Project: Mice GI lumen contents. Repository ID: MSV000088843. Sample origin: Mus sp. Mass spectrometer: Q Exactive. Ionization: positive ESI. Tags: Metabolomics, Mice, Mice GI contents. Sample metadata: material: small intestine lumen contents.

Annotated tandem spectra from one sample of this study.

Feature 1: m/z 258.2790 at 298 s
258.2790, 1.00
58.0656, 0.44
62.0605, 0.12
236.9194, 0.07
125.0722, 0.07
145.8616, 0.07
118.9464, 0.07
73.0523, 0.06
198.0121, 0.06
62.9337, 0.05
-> The ion is C16H36NO+.
Peak formulas, by exact mass: 258.2790 = C16H36NO+ precursor | 62.0605 = C2H8NO+ | 58.0656 = C3H8N+

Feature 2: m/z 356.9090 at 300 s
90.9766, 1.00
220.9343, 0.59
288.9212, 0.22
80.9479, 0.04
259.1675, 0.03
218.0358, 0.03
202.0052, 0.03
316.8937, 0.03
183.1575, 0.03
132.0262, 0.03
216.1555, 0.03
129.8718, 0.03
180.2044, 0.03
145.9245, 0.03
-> Not annotated.

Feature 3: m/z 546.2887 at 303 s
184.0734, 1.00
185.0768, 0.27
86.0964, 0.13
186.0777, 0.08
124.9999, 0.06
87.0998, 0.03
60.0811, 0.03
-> No annotation.

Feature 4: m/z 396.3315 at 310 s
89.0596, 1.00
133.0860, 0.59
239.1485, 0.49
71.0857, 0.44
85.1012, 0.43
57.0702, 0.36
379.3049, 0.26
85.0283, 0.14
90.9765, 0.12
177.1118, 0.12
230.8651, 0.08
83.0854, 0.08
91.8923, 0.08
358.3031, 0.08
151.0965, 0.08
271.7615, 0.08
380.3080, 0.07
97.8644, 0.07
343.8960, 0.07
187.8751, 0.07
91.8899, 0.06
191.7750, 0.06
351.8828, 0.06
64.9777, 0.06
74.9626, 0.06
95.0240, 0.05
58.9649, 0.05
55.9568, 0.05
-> Ion C20H46NO6+, likely [M+NH4]+ of C20H42O6; structure open.
Chance of each structure for C20H42O6 [M+NH4]+: 2-[2-[2-[2-(2-decoxyethoxy)ethoxy]ethoxy]ethoxy]ethanol, CCCCCCCCCCOCCOCCOCCOCCOCCO, p=52% | CCCCC(C)CCCCOCCOCCOCCOCCOCCO, p=6% | CCCCCCC(C)CCOCCOCCOCCOCCOCCO, p=5% | CC(C)CCCCCCCOCCOCCOCCOCCOCCO, p=4% | CCCCCC(C)CCCOCCOCCOCCOCCOCCO, p=4% | something else, p=29%
Peak formulas, by exact mass: 379.3049 = C20H43O6+ (NH3 lost) | 239.1485 = C10H23O6+ | 177.1118 = C8H17O4+ | 151.0965 = C6H15O4+ | 133.0860 = C6H13O3+ | 89.0596 = C4H9O2+ | 85.1012 = C6H13+ | 85.0283 = C4H5O2+ | 83.0854 = C6H11+ | 71.0857 = C5H11+ | 57.0702 = C4H9+

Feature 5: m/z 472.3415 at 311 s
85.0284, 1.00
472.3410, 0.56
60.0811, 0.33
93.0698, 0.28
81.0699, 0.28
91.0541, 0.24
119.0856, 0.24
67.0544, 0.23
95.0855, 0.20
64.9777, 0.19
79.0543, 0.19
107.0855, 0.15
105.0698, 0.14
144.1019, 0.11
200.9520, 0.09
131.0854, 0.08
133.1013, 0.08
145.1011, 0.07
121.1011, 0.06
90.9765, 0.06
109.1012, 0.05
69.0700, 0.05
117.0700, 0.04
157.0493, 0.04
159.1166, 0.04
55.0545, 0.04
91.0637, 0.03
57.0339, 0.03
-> The ion is C29H46NO4+. Class: Fatty Acyls.
Peak formulas, by exact mass: 472.3410 = C29H46NO4+ precursor | 159.1166 = C12H15+ | 157.0493 = C7H9O4+ | 145.1011 = C11H13+ | 144.1019 = C7H14NO2+ | 133.1013 = C10H13+ | 131.0854 = C10H11+ | 121.1011 = C9H13+ | 119.0856 = C9H11+ | 117.0700 = C9H9+ | 109.1012 = C8H13+ | 107.0855 = C8H11+ | 105.0698 = C8H9+ | 95.0855 = C7H11+ | 93.0698 = C7H9+ | 91.0541 = C7H7+ | 85.0284 = C4H5O2+ | 81.0699 = C6H9+ | 79.0543 = C6H7+ | 69.0700 = C5H9+ | 67.0544 = C5H7+ | 60.0811 = C3H10N+

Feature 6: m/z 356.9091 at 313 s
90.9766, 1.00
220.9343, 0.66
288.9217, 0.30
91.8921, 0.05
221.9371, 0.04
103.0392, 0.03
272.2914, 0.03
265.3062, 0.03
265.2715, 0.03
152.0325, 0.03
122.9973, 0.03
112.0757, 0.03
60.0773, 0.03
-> No annotation.

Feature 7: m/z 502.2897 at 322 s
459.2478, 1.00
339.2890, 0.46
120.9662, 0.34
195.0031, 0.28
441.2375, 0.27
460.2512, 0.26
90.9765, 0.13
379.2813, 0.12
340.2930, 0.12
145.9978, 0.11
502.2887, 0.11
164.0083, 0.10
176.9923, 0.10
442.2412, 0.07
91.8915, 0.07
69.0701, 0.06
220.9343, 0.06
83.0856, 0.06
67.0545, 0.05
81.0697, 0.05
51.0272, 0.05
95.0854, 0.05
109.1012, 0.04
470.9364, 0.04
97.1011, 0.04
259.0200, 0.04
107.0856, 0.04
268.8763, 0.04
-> Ion C23H46NNaO7P+, likely [M+Na]+ of C23H46NO7P; structure open.
Peak formulas, by exact mass: 502.2887 = C23H46NNaO7P+ precursor | 459.2478 = C21H41NaO7P+ (C2H5N lost) | 441.2375 = C21H39NaO6P+ (C2H7NO lost) | 379.2813 = C21H40NaO4+ | 339.2890 = C21H39O3+ | 195.0031 = C3H9NaO6P+ | 176.9923 = C3H7NaO5P+ | 164.0083 = C2H8NNaO4P+ | 145.9978 = C2H6NNaO3P+ | 109.1012 = C8H13+ | 95.0854 = C7H11+ | 83.0856 = C6H11+ | 81.0697 = C6H9+ | 69.0701 = C5H9+ | 67.0545 = C5H7+

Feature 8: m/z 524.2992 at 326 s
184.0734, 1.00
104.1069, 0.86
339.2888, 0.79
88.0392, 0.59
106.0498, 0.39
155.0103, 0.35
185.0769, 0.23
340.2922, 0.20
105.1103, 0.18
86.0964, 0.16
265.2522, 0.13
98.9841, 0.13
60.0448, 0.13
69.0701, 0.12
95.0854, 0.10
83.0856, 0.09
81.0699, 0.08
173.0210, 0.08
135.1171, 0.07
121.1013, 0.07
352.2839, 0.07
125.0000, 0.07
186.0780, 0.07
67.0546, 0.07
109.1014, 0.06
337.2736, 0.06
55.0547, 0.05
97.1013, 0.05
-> [M+H]+ of LPS 18:1, C24H46NO9P.
Peak formulas, by exact mass: 352.2839 = C21H38NO3+ | 339.2888 = C21H39O3+ | 337.2736 = C21H37O3+ | 265.2522 = C18H33O+ | 184.0734 = C5H15NO4P+ | 173.0210 = C3H10O6P+ | 155.0103 = C3H8O5P+ | 135.1171 = C10H15+ | 125.0000 = C2H6O4P+ | 121.1013 = C9H13+ | 109.1014 = C8H13+ | 106.0498 = C3H8NO3+ | 104.1069 = C5H14NO+ | 98.9841 = H4O4P+ | 97.1013 = C7H13+ | 95.0854 = C7H11+ | 88.0392 = C3H6NO2+ | 86.0964 = C5H12N+ | 83.0856 = C6H11+ | 81.0699 = C6H9+ | 69.0701 = C5H9+ | 67.0546 = C5H7+ | 60.0448 = C2H6NO+ | 55.0547 = C4H7+

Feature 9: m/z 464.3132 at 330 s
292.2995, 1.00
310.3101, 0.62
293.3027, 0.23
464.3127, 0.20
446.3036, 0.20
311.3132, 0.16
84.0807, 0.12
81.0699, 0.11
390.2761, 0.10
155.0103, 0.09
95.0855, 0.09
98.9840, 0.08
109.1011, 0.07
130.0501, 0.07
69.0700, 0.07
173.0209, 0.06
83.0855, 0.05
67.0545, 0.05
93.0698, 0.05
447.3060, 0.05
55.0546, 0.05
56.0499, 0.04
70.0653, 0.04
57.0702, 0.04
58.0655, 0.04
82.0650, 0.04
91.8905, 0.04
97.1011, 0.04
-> Ion C23H47NO6P+, likely [M+H]+ of C23H46NO6P; structure open. Class: Glycerophospholipids.
Chance of each structure for C23H46NO6P [M+H]+: CCCCCC=CCC=CCCCCCCCCNCCOP(=O)(O)OCC(O)CO (in silico), p=13% | something else, p=87%
Peak formulas, by exact mass: 464.3127 = C23H47NO6P+ precursor | 446.3036 = C23H45NO5P+ (H2O lost) | 390.2761 = C20H41NO4P+ (C3H6O2 lost) | 310.3101 = C20H40NO+ | 292.2995 = C20H38N+ | 173.0209 = C3H10O6P+ | 155.0103 = C3H8O5P+ | 130.0501 = C5H8NO3+ | 109.1011 = C8H13+ | 98.9840 = H4O4P+ | 95.0855 = C7H11+ | 93.0698 = C7H9+ | 84.0807 = C5H10N+ | 83.0855 = C6H11+ | 82.0650 = C5H8N+ | 81.0699 = C6H9+ | 70.0653 = C4H8N+ | 69.0700 = C5H9+ | 67.0545 = C5H7+ | 58.0655 = C3H8N+ | 57.0702 = C4H9+ | 56.0499 = C3H6N+ | 55.0546 = C4H7+

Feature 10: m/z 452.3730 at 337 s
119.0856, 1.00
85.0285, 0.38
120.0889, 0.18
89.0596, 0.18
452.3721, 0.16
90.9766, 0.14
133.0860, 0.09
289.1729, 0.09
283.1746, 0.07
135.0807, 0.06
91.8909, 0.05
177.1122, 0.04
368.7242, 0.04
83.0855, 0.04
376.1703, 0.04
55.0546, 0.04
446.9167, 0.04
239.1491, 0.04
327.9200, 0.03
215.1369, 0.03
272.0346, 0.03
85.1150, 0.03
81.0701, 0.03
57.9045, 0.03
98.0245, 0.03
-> The ion is C27H50NO4+. Class: Fatty Acyls.
Peak formulas, by exact mass: 452.3721 = C27H50NO4+ precursor | 135.0807 = C9H11O+ | 119.0856 = C9H11+ | 85.0285 = C4H5O2+

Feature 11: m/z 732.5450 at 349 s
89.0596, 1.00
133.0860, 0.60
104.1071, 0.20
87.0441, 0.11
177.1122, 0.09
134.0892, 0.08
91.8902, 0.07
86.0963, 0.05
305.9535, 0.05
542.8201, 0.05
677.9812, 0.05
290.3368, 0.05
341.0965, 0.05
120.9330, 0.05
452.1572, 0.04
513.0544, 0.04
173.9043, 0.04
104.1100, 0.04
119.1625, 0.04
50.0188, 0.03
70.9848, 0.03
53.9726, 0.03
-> The ion is C36H78NO13+. Class: Organooxygen compounds.
Peak formulas, by exact mass: 177.1122 = C8H17O4+ | 133.0860 = C6H13O3+ | 89.0596 = C4H9O2+ | 87.0441 = C4H7O2+

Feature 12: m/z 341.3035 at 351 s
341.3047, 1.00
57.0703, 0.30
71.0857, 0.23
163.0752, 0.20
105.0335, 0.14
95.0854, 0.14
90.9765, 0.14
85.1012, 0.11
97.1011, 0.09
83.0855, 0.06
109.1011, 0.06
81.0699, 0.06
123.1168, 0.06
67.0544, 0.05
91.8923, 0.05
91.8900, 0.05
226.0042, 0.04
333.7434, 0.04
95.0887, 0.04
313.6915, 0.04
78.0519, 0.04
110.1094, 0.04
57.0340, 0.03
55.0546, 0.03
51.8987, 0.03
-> The ion is C21H41O3+.
Peak formulas, by exact mass: 341.3047 = C21H41O3+ precursor | 123.1168 = C9H15+ | 109.1011 = C8H13+ | 97.1011 = C7H13+ | 95.0854 = C7H11+ | 85.1012 = C6H13+ | 83.0855 = C6H11+ | 81.0699 = C6H9+ | 71.0857 = C5H11+ | 67.0544 = C5H7+ | 57.0703 = C4H9+ | 57.0340 = C3H5O+ | 55.0546 = C4H7+

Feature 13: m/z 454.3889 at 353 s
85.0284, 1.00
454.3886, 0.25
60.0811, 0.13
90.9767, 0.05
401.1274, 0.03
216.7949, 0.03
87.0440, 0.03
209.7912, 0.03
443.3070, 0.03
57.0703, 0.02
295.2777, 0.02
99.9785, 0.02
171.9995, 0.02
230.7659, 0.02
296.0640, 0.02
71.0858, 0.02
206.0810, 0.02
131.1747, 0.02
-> The ion is C27H52NO4+.
Peak formulas, by exact mass: 454.3886 = C27H52NO4+ precursor | 85.0284 = C4H5O2+ | 60.0811 = C3H10N+

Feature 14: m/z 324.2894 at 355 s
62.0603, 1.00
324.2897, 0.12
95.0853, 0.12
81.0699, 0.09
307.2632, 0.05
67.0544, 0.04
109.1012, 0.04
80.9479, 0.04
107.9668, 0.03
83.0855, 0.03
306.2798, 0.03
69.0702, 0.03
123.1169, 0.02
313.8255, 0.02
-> [M+H]+ of NAE 18:2, C20H37NO2.
Peak formulas, by exact mass: 324.2897 = C20H38NO2+ precursor | 307.2632 = C20H35O2+ (NH3 lost) | 95.0853 = C7H11+ | 81.0699 = C6H9+ | 67.0544 = C5H7+ | 62.0603 = C2H8NO+

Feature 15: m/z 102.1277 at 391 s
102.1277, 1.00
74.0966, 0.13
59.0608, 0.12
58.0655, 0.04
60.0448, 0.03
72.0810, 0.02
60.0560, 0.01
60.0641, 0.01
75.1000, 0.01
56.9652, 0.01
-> The ion is C6H16N+. Class: Organonitrogen compounds. Possibly formed in the source.
Peak formulas, by exact mass: 102.1277 = C6H16N+ precursor | 74.0966 = C4H12N+ (C2H4 lost) | 72.0810 = C4H10N+ (C2H6 lost) | 58.0655 = C3H8N+ (C3H8 lost)

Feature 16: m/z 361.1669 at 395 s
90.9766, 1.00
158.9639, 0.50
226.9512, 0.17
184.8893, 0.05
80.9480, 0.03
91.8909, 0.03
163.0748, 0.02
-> Unassigned.

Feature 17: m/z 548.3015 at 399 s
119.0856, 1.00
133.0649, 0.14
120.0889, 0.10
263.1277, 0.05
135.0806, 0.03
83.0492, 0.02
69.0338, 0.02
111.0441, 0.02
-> Unknown.

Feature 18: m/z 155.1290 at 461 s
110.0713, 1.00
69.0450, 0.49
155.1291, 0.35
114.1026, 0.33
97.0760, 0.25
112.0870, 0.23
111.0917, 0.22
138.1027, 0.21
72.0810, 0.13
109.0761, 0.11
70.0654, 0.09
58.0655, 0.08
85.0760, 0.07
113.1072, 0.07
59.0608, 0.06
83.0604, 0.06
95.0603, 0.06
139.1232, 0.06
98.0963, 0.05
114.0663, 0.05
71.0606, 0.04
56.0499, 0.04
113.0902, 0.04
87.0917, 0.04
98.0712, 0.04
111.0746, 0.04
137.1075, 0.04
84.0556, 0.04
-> The ion is C7H15N4+.
Peak formulas, by exact mass: 155.1291 = C7H15N4+ precursor | 138.1027 = C7H12N3+ (NH3 lost) | 114.1026 = C5H12N3+ (C2H3N lost) | 113.1072 = C6H13N2+ (CH2N2 lost) | 112.0870 = C5H10N3+ (C2H5N lost) | 111.0917 = C6H11N2+ (CH4N2 lost) | 110.0713 = C5H8N3+ (C2H7N lost) | 109.0761 = C6H9N2+ (CH6N2 lost) | 98.0963 = C6H12N+ (CH3N3 lost) | 98.0712 = C4H8N3+ (C3H7N lost) | 97.0760 = C5H9N2+ (C2H6N2 lost) | 95.0603 = C5H7N2+ (C2H8N2 lost) | 87.0917 = C4H11N2+ (C3H4N2 lost) | 85.0760 = C4H9N2+ (C3H6N2 lost) | 83.0604 = C4H7N2+ (C3H8N2 lost) | 72.0810 = C4H10N+ (C3H5N3 lost) | 71.0606 = C3H7N2+ (C4H8N2 lost) | 70.0654 = C4H8N+ (C3H7N3 lost) | 69.0450 = C3H5N2+ (C4H10N2 lost) | 59.0608 = C2H7N2+ (C5H8N2 lost) | 58.0655 = C3H8N+ (C4H7N3 lost) | 56.0499 = C3H6N+ (C4H9N3 lost)
